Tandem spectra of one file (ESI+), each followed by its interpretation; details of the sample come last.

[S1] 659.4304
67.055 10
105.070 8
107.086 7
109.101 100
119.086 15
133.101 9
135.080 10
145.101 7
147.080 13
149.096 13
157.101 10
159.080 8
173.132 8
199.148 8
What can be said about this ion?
Putatively Fucoxanthin (C42H58O6, [M+H]+): C(=CC=C(C)C=CC=C(C)C(=O)CC12OC1(C)CC(O)CC2(C)C)C=C(C)C=CC=C(C)C=C=C1C(C)(C)CC(OC(C)=O)CC1(C)O. Retention time: 5.3 min.
Peak formulas, by exact mass: 67.055: C5H7+; 105.070: C8H9+; 107.086: C8H11+; 109.101: C8H13+; 119.086: C9H11+; 133.101: C10H13+; 135.080: C9H11O+; 145.101: C11H13+; 147.080: C10H11O+; 149.096: C10H13O+; 157.101: C12H13+; 159.080: C11H11O+; 173.132: C13H17+; 199.148: C15H19+

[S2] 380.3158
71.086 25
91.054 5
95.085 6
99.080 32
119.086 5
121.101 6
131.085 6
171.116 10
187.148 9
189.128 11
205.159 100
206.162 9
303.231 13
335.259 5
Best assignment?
The ion is C23H42NO3+. Retention time: 5.3 min.
Peak formulas, by exact mass: 71.086: C5H11+; 91.054: C7H7+; 95.085: C7H11+; 99.080: C6H11O+; 119.086: C9H11+; 121.101: C9H13+; 131.085: C10H11+; 171.116: C13H15+; 187.148: C14H19+ (loss of C9H23NO3); 189.128: C13H17O+ (loss of C10H25NO2); 205.159: C14H21O+ (loss of C9H21NO2); 303.231: C20H31O2+ (loss of C3H11NO); 335.259: C21H35O3+ (loss of C2H7N)

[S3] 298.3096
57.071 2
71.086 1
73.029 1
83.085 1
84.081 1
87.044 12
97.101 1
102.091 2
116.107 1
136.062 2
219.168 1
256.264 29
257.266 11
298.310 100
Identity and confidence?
Ion C19H40NO+, likely [M+H]+ of C19H39NO; structure open. Retention time: 5.9 min.
Peak formulas, by exact mass: 57.071: C4H9+; 71.086: C5H11+; 83.085: C6H11+; 84.081: C5H10N+; 102.091: C5H12NO+ (loss of C14H28); 256.264: C16H34NO+ (loss of C3H6); 298.310: precursor

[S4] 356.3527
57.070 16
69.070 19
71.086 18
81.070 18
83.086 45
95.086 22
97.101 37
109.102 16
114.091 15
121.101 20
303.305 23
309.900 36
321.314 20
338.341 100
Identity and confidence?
The ion is C22H46NO2+. Retention time: 5.3 min.
Peak formulas, by exact mass: 57.070: C4H9+; 69.070: C5H9+; 71.086: C5H11+; 81.070: C6H9+; 83.086: C6H11+; 95.086: C7H11+; 97.101: C7H13+; 109.102: C8H13+; 114.091: C6H12NO+; 121.101: C9H13+; 303.305: C22H39+ (loss of 2 H2O + NH3); 321.314: C22H41O+ (loss of H2O + NH3); 338.341: C22H44NO+ (loss of H2O)

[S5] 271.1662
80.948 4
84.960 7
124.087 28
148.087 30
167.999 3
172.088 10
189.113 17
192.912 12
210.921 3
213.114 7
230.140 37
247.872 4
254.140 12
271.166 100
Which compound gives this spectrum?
The ion is C14H19N6+. Another ion of the same compound would help confirm this. Retention time: 8.2 min.
Peak formulas, by exact mass: 124.087: C6H10N3+ (loss of C8H9N3); 148.087: C8H10N3+ (loss of C6H9N3); 172.088: C10H10N3+ (loss of C4H9N3); 189.113: C10H13N4+ (loss of C4H6N2); 213.114: C12H13N4+ (loss of C2H6N2); 230.140: C12H16N5+ (loss of C2H3N); 254.140: C14H16N5+ (loss of NH3); 271.166: precursor

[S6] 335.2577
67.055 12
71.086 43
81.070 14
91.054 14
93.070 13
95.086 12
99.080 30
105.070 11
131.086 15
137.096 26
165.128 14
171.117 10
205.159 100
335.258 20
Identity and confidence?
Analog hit: FA 18:3;O2 | [M+H-H2O]+ | delta +42.0470 | +C3H6. That gives C21H35O3+. The formula is firmer than the structure. Retention time: 5.3 min.
Peak formulas, by exact mass: 67.055: C5H7+; 71.086: C5H11+; 81.070: C6H9+; 91.054: C7H7+; 93.070: C7H9+; 95.086: C7H11+; 99.080: C6H11O+; 105.070: C8H9+; 131.086: C10H11+; 137.096: C9H13O+ (loss of C12H22O2); 165.128: C11H17O+ (loss of C10H18O2); 205.159: C14H21O+ (loss of C7H14O2); 335.258: precursor

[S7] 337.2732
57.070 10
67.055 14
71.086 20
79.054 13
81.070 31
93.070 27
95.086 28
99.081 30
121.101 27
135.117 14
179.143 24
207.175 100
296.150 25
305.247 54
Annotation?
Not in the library, but it fragments like 3,7,11,15-tetramethylhexadeca-1,6,10,14-tetraene-3,5,9-triol (C=CC(C)(O)CC(O)C=C(C)CC(O)C=C(C)CCC=C(C)C) offset by +14.0157 = +CH2. Formula C21H36O3, [M+H]+. The scaffold is a hypothesis. Retention time: 5.5 min.
Peak formulas, by exact mass: 67.055: C5H7+; 71.086: C5H11+; 79.054: C6H7+; 81.070: C6H9+; 93.070: C7H9+; 95.086: C7H11+; 99.081: C6H11O+; 121.101: C9H13+; 135.117: C10H15+; 179.143: C12H19O+ (loss of C9H18O2); 207.175: C14H23O+ (loss of C7H14O2)

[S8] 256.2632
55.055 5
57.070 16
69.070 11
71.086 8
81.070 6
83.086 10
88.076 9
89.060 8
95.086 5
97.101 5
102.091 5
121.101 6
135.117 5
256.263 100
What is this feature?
Ion C16H34NO+, likely [M+H]+ of C16H33NO; structure open. Retention time: 5.3 min.
Peak formulas, by exact mass: 55.055: C4H7+; 57.070: C4H9+ (loss of C12H25NO); 69.070: C5H9+ (loss of C11H25NO); 71.086: C5H11+ (loss of C11H23NO); 81.070: C6H9+ (loss of C10H25NO); 83.086: C6H11+ (loss of C10H23NO); 88.076: C4H10NO+ (loss of C12H24); 95.086: C7H11+ (loss of C9H23NO); 97.101: C7H13+ (loss of C9H21NO); 102.091: C5H12NO+ (loss of C11H22); 121.101: C9H13+ (loss of C7H21NO); 135.117: C10H15+ (loss of C6H19NO); 256.263: precursor
Chance of each structure for C16H33NO [M+H]+: Palmitamide, CCCCCCCCCCCCCCCC(N)=O: 0.23; not listed: 0.77

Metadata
Source given for the study: environmental samples
MS platform: Q Exactive
Preparation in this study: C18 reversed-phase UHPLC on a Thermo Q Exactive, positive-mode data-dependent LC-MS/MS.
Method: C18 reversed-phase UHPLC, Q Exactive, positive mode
Project: EMP 500 Metabolomics
